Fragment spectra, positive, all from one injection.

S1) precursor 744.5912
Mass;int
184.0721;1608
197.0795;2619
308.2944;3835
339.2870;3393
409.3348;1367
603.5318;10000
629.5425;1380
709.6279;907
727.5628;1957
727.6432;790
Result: Not annotated. It comes off at 538 s.

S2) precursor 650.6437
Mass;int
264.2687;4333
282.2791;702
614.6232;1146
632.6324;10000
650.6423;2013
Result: Cer 18:1;O2/24:0, C42H83NO3, [M+H]+; ceramide by its class-specific fragments. It comes off at 540 s.
Annotated peaks: m/z 264.2687 C18H34N+ | m/z 282.2791 C18H36NO+ | m/z 614.6232 C42H80NO+ (loss of 2 H2O) | m/z 632.6324 C42H82NO2+ (loss of H2O) | m/z 650.6423 C42H84NO3+ (precursor)

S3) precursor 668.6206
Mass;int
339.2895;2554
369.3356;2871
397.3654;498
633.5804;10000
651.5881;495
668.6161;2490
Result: Lipid: DG 18:1_20:0 (C41H78O5, [M+NH4]+). It comes off at 540 s.
Annotated peaks: m/z 339.2895 C21H39O3+ | m/z 369.3356 C23H45O3+ | m/z 633.5804 C41H77O4+ (loss of H2O + NH3) | m/z 668.6161 C41H82NO5+ (precursor)

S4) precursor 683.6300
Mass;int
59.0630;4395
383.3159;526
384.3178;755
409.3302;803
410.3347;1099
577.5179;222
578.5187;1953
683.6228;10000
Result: Unknown. It comes off at 540 s.

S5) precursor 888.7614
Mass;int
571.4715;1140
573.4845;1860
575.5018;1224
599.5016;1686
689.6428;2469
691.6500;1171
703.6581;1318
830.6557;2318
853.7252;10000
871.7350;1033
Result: C55H102NO7+; most likely C55H98O7 as [M+NH4]+. No structure assigned. Likely class: Glycerolipids. It comes off at 541 s.
Annotated peaks: m/z 571.4715 C37H63O4+ | m/z 575.5018 C37H67O4+ | m/z 599.5016 C39H67O4+ | m/z 689.6428 C45H85O4+ | m/z 703.6581 C46H87O4+ | m/z 853.7252 C55H97O6+ (loss of H2O + NH3)

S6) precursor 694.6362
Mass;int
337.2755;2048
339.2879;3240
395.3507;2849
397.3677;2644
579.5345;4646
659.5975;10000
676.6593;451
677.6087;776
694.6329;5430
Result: diacylglycerol; DG 40:2; C43H80O5; [M+NH4]+. It comes off at 543 s.
Annotated peaks: m/z 337.2755 C21H37O3+ | m/z 395.3507 C25H47O3+ | m/z 397.3677 C25H49O3+ | m/z 579.5345 C37H71O4+ | m/z 659.5975 C43H79O4+ (loss of H2O + NH3) | m/z 677.6087 C43H81O5+ (loss of NH3) | m/z 694.6329 C43H84NO5+ (precursor)

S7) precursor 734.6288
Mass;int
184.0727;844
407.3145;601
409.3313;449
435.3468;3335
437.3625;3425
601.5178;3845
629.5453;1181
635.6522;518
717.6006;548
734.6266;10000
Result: [M+NH4]+ of TG 42:3, C45H80O6 (rule-based lipid annotation). Sum composition; the individual chains are not resolved. It comes off at 543 s.
Annotated peaks: m/z 407.3145 C25H43O4+ | m/z 409.3313 C25H45O4+ | m/z 435.3468 C27H47O4+ | m/z 437.3625 C27H49O4+ | m/z 601.5178 C39H69O4+ | m/z 717.6006 C45H81O6+ (loss of NH3) | m/z 734.6266 C45H84NO6+ (precursor)

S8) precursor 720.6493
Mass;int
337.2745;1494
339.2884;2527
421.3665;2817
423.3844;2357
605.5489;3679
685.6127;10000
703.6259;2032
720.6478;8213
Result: Fragments are those of a diacylglycerol. Mass fits DG 42:3, C45H82O5, as [M+NH4]+. Sum composition; the individual chains are not resolved. It comes off at 546 s.
Annotated peaks: m/z 337.2745 C21H37O3+ | m/z 339.2884 C21H39O3+ | m/z 421.3665 C27H49O3+ | m/z 423.3844 C27H51O3+ | m/z 605.5489 C39H73O4+ | m/z 685.6127 C45H81O4+ (loss of H2O + NH3) | m/z 703.6259 C45H83O5+ (loss of NH3) | m/z 720.6478 C45H86NO5+ (precursor)

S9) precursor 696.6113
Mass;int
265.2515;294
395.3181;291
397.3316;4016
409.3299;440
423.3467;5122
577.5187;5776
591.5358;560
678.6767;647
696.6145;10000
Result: C42H82NO6+; most likely C42H78O6 as [M+NH4]+. No structure assigned. Likely class: Glycerolipids. It comes off at 548 s.
Annotated peaks: m/z 395.3181 C24H43O4+ | m/z 397.3316 C24H45O4+ | m/z 409.3299 C25H45O4+ | m/z 423.3467 C26H47O4+ | m/z 577.5187 C37H69O4+ | m/z 591.5358 C38H71O4+ | m/z 696.6145 C42H82NO6+ (precursor)

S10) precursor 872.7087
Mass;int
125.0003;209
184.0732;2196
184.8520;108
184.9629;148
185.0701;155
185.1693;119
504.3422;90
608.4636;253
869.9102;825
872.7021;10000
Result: Level 3: PC 42:1 | C50H98NO8P | [M+H]+. Only the total of carbons and double bonds is known. It comes off at 548 s.
Annotated peaks: m/z 125.0003 C2H6O4P+ | m/z 184.0732 C5H15NO4P+ | m/z 608.4636 C32H67NO7P+ | m/z 872.7021 C50H99NO8P+ (precursor)

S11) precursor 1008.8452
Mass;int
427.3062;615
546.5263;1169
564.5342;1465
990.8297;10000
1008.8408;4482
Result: C60H114NO10+; most likely C60H113NO10 as [M+H]+. No structure assigned. Likely class: Sphingolipids. It comes off at 552 s.
Structure candidates for C60H113NO10 [M+H]+, most likely first: CCCCCCC=CCCCCCCCCCC(=O)OC1C(OCC(NC(=O)C(O)CCCCCCCCCCCCCCCC)C(O)C=CCCCCCCCCCCCCC)OC(CO)C(O)C1O (0.50) | something else (0.50)
Annotated peaks: m/z 427.3062 C24H43O6+ | m/z 564.5342 C36H70NO3+ | m/z 990.8297 C60H112NO9+ (loss of H2O) | m/z 1008.8408 C60H114NO10+ (precursor)

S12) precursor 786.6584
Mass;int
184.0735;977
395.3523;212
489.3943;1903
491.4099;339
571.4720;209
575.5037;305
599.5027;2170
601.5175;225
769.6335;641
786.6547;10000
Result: triacylglycerol; TG 46:5; C49H84O6; [M+NH4]+. It comes off at 555 s.
Annotated peaks: m/z 395.3523 C25H47O3+ | m/z 489.3943 C31H53O4+ | m/z 491.4099 C31H55O4+ | m/z 571.4720 C37H63O4+ | m/z 575.5037 C37H67O4+ | m/z 599.5027 C39H67O4+ | m/z 601.5175 C39H69O4+ | m/z 769.6335 C49H85O6+ (loss of NH3) | m/z 786.6547 C49H88NO6+ (precursor)

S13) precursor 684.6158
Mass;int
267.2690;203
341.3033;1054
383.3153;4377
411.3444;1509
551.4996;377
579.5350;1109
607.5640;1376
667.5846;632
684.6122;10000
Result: [M+NH4]+ of TG 38:0, C41H78O6 (rule-based lipid annotation). It comes off at 559 s.
Annotated peaks: m/z 267.2690 C18H35O+ | m/z 383.3153 C23H43O4+ | m/z 579.5350 C37H71O4+ | m/z 607.5640 C39H75O4+ (loss of C2H7NO2) | m/z 667.5846 C41H79O6+ (loss of NH3) | m/z 684.6122 C41H82NO6+ (precursor)

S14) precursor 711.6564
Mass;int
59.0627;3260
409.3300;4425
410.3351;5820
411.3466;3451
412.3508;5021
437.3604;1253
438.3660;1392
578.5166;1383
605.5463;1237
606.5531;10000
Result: Unassigned. It comes off at 561 s.

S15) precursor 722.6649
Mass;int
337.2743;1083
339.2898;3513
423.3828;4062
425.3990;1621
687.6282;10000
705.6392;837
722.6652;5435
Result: [M+NH4]+ of DG 42:2, C45H84O5 (rule-based lipid annotation). Sum composition; the individual chains are not resolved. It comes off at 564 s.
Annotated peaks: m/z 337.2743 C21H37O3+ | m/z 339.2898 C21H39O3+ | m/z 423.3828 C27H51O3+ | m/z 425.3990 C27H53O3+ | m/z 687.6282 C45H83O4+ (loss of H2O + NH3) | m/z 705.6392 C45H85O5+ (loss of NH3) | m/z 722.6652 C45H88NO5+ (precursor)

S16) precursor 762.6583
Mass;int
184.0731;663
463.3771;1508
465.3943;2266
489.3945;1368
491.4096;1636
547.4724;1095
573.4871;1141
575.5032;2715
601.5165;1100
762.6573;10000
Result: Lipid: TG 44:3 (C47H84O6, [M+NH4]+). Only the total of carbons and double bonds is known. It comes off at 564 s.
Annotated peaks: m/z 463.3771 C29H51O4+ | m/z 465.3943 C29H53O4+ | m/z 489.3945 C31H53O4+ | m/z 491.4096 C31H55O4+ | m/z 547.4724 C35H63O4+ | m/z 573.4871 C37H65O4+ | m/z 575.5032 C37H67O4+ | m/z 762.6573 C47H88NO6+ (precursor)

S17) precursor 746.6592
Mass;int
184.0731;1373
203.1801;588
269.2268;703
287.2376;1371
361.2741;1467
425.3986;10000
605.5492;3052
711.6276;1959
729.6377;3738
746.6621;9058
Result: C47H88NO5+; most likely C47H84O5 as [M+NH4]+. No structure assigned. Likely class: Glycerolipids. It comes off at 565 s.
Annotated peaks: m/z 184.0731 C9H12O4+• | m/z 203.1801 C15H23+ | m/z 269.2268 C20H29+ | m/z 287.2376 C20H31O+ | m/z 361.2741 C23H37O3+ | m/z 425.3986 C27H53O3+ | m/z 605.5492 C39H73O4+ | m/z 711.6276 C47H83O4+ (loss of H2O + NH3) | m/z 729.6377 C47H85O5+ (loss of NH3) | m/z 746.6621 C47H88NO5+ (precursor)

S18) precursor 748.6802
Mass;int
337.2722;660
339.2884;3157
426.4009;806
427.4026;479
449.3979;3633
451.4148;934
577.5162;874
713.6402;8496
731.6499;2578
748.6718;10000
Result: Fragments are those of a diacylglycerol. Mass fits DG 18:1_26:2, C47H86O5, as [M+NH4]+. Chain lengths come from the fragments; sn-positions and double-bond positions are open. It comes off at 566 s.
Annotated peaks: m/z 339.2884 C21H39O3+ | m/z 449.3979 C29H53O3+ | m/z 451.4148 C29H55O3+

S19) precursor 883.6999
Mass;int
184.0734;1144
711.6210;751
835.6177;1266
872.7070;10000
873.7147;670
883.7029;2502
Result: Unknown. It comes off at 566 s.

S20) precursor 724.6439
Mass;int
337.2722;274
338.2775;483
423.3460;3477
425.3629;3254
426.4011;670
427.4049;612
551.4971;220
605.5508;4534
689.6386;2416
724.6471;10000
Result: C44H86NO6+; most likely C44H82O6 as [M+NH4]+. No structure assigned. Likely class: Glycerolipids. It comes off at 568 s.
Annotated peaks: m/z 423.3460 C26H47O4+ | m/z 425.3629 C26H49O4+ | m/z 605.5508 C39H73O4+ | m/z 724.6471 C44H86NO6+ (precursor)

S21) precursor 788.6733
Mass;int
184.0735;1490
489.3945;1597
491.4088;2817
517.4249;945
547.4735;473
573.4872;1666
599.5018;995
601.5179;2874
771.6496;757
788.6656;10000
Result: [M+NH4]+ of TG 46:4, C49H86O6 (rule-based lipid annotation). It comes off at 568 s.
Annotated peaks: m/z 489.3945 C31H53O4+ | m/z 491.4088 C31H55O4+ | m/z 517.4249 C33H57O4+ | m/z 547.4735 C35H63O4+ | m/z 573.4872 C37H65O4+ | m/z 599.5018 C39H67O4+ | m/z 601.5179 C39H69O4+ | m/z 771.6496 C49H87O6+ (loss of NH3)

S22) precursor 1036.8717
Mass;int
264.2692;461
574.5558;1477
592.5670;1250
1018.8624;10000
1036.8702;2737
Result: C62H118NO10+; most likely C62H117NO10 as [M+H]+. No structure assigned. Likely class: Sphingolipids. It comes off at 572 s.
Structure candidates for C62H117NO10 [M+H]+, most likely first: CCCCCCC=CCCCCCCCCCC(=O)OC1C(OCC(NC(=O)C(O)CCCCCCCCCCCCCCCCCC)C(O)C=CCCCCCCCCCCCCC)OC(CO)C(O)C1O (0.30) | CCCCCCC=CCCCCCCCCCC(=O)OC1C(OCC(NC(=O)C(O)CCCCCCCCCCCCCCCCCCCC)C(O)C=CCCCCCCCCCCC)OC(CO)C(O)C1O (0.05) | something else (0.65)
Annotated peaks: m/z 264.2692 C18H34N+ | m/z 574.5558 C38H72NO2+ | m/z 592.5670 C38H74NO3+ | m/z 1018.8624 C62H116NO9+ (loss of H2O) | m/z 1036.8702 C62H118NO10+ (precursor)

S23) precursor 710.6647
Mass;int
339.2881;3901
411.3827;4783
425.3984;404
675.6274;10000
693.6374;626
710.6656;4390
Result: Level 3: DG 18:1_23:0 | C44H84O5 | [M+NH4]+. It comes off at 573 s.
Annotated peaks: m/z 339.2881 C21H39O3+ | m/z 411.3827 C26H51O3+ | m/z 425.3984 C27H53O3+ | m/z 675.6274 C44H83O4+ (loss of H2O + NH3) | m/z 693.6374 C44H85O5+ (loss of NH3) | m/z 710.6656 C44H88NO5+ (precursor)

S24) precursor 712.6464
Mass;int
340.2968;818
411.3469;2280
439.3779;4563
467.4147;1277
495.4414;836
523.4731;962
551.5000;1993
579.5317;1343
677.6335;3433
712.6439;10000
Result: The ion is C43H86NO6+. Likely class: Glycerolipids. It comes off at 573 s.
Annotated peaks: m/z 411.3469 C25H47O4+ | m/z 439.3779 C27H51O4+ | m/z 495.4414 C31H59O4+ | m/z 523.4731 C33H63O4+ | m/z 712.6439 C43H86NO6+ (precursor)

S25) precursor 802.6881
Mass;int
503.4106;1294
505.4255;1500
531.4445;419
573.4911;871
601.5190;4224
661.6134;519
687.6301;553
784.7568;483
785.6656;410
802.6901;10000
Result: Level 3: TG 47:4 | C50H88O6 | [M+NH4]+. It comes off at 579 s.
Annotated peaks: m/z 503.4106 C32H55O4+ | m/z 505.4255 C32H57O4+ | m/z 531.4445 C34H59O4+ | m/z 573.4911 C37H65O4+ | m/z 601.5190 C39H69O4+ | m/z 661.6134 C43H81O4+ | m/z 687.6301 C45H83O4+ | m/z 785.6656 C50H89O6+ (loss of NH3) | m/z 802.6901 C50H92NO6+ (precursor)

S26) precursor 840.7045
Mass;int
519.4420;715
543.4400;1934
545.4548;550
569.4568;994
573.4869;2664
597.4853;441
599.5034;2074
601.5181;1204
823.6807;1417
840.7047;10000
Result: Lipid: TG 50:6 (C53H90O6, [M+NH4]+). Only the total of carbons and double bonds is known. It comes off at 579 s.
Annotated peaks: m/z 519.4420 C33H59O4+ | m/z 543.4400 C35H59O4+ | m/z 545.4548 C35H61O4+ | m/z 569.4568 C37H61O4+ | m/z 573.4869 C37H65O4+ | m/z 599.5034 C39H67O4+ | m/z 601.5181 C39H69O4+ | m/z 823.6807 C53H91O6+ (loss of NH3) | m/z 840.7047 C53H94NO6+ (precursor)

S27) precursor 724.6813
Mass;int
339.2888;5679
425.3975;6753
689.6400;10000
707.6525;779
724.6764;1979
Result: Lipid: DG 18:1_24:0 (C45H86O5, [M+NH4]+). It comes off at 581 s.
Annotated peaks: m/z 339.2888 C21H39O3+ | m/z 425.3975 C27H53O3+ | m/z 707.6525 C45H87O5+ (loss of NH3) | m/z 724.6764 C45H90NO5+ (precursor)

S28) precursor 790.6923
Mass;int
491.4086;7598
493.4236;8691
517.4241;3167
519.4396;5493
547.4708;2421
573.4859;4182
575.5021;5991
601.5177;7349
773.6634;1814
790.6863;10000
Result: Level 3: TG 46:3 | C49H88O6 | [M+NH4]+. It comes off at 581 s.
Annotated peaks: m/z 491.4086 C31H55O4+ | m/z 493.4236 C31H57O4+ | m/z 517.4241 C33H57O4+ | m/z 519.4396 C33H59O4+ | m/z 547.4708 C35H63O4+ | m/z 573.4859 C37H65O4+ | m/z 575.5021 C37H67O4+ | m/z 601.5177 C39H69O4+ | m/z 773.6634 C49H89O6+ (loss of NH3) | m/z 790.6863 C49H92NO6+ (precursor)

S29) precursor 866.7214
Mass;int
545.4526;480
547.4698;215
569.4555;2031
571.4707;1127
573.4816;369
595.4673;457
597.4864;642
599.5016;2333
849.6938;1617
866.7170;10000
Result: [M+NH4]+ of TG 52:7, C55H92O6 (rule-based lipid annotation). It comes off at 582 s.
Annotated peaks: m/z 569.4555 C37H61O4+ | m/z 571.4707 C37H63O4+ | m/z 597.4864 C39H65O4+ | m/z 599.5016 C39H67O4+ | m/z 849.6938 C55H93O6+ (loss of NH3) | m/z 866.7170 C55H96NO6+ (precursor)

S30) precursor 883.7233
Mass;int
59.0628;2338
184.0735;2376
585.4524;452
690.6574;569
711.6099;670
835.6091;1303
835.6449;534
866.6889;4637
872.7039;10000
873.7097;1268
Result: Unassigned. It comes off at 582 s.

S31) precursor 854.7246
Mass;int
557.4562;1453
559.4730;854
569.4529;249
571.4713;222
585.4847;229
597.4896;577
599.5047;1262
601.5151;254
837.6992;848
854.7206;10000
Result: Lipid: TG 51:6 (C54H92O6, [M+NH4]+). It comes off at 584 s.
Annotated peaks: m/z 557.4562 C36H61O4+ | m/z 559.4730 C36H63O4+ | m/z 571.4713 C37H63O4+ | m/z 597.4896 C39H65O4+ | m/z 599.5047 C39H67O4+ | m/z 837.6992 C54H93O6+ (loss of NH3) | m/z 854.7206 C54H96NO6+ (precursor)

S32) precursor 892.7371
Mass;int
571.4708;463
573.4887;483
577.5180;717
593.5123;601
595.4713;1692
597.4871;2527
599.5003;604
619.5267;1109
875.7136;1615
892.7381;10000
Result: Level 3: TG 54:8 | C57H94O6 | [M+NH4]+. It comes off at 585 s.
Annotated peaks: m/z 571.4708 C37H63O4+ | m/z 573.4887 C37H65O4+ | m/z 577.5180 C37H69O4+ | m/z 593.5123 C37H69O5+ | m/z 595.4713 C39H63O4+ | m/z 597.4871 C39H65O4+ | m/z 875.7136 C57H95O6+ (loss of NH3) | m/z 892.7381 C57H98NO6+ (precursor)

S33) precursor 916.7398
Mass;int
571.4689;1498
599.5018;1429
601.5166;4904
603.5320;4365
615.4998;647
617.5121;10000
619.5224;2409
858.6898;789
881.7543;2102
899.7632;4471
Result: Tentative composition C59H98NO6+. It comes off at 585 s.
Annotated peaks: m/z 599.5018 C39H67O4+ | m/z 601.5166 C39H69O4+ | m/z 615.4998 C39H67O5+ | m/z 617.5121 C39H69O5+

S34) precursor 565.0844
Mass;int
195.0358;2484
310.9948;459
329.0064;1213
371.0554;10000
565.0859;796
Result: Unassigned. It comes off at 586 s.

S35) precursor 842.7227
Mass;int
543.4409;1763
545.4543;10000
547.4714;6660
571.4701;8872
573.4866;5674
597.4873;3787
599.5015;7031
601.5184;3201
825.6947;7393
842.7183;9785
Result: Level 3: TG 50:5 | C53H92O6 | [M+NH4]+. Only the total of carbons and double bonds is known. It comes off at 586 s.
Annotated peaks: m/z 543.4409 C35H59O4+ | m/z 545.4543 C35H61O4+ | m/z 547.4714 C35H63O4+ | m/z 571.4701 C37H63O4+ | m/z 573.4866 C37H65O4+ | m/z 597.4873 C39H65O4+ | m/z 599.5015 C39H67O4+ | m/z 601.5184 C39H69O4+ | m/z 825.6947 C53H93O6+ (loss of NH3) | m/z 842.7183 C53H96NO6+ (precursor)

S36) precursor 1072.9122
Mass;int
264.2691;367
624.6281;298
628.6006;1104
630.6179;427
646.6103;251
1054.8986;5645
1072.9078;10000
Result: [M+H]+ of HexCer 60:5;O3, C66H121NO9. It comes off at 587 s.
Annotated peaks: m/z 264.2691 C18H34N+ | m/z 624.6281 C40H82NO3+ | m/z 630.6179 C42H80NO2+ | m/z 1054.8986 C66H120NO8+ (loss of H2O) | m/z 1072.9078 C66H122NO9+ (precursor)

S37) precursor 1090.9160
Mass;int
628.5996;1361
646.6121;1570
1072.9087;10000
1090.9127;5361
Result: Unassigned. It comes off at 587 s.

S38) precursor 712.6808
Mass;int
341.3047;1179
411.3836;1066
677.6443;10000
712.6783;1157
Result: C44H90NO5+; most likely C44H86O5 as [M+NH4]+. No structure assigned. Likely class: Glycerolipids. It comes off at 588 s.
Annotated peaks: m/z 341.3047 C21H41O3+ | m/z 411.3836 C26H51O3+ | m/z 677.6443 C44H85O4+ (loss of H2O + NH3) | m/z 712.6783 C44H90NO5+ (precursor)

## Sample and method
Sample origin: Mus musculus
Method: QTOF positive mode
Treatment: high-fat diet (54% kcal lard)
Genotype: db/+ heterozygote
Time: 36 weeks of age
Material: sciatic nerve
Strain: BL6 (C57BL/6J)
Title: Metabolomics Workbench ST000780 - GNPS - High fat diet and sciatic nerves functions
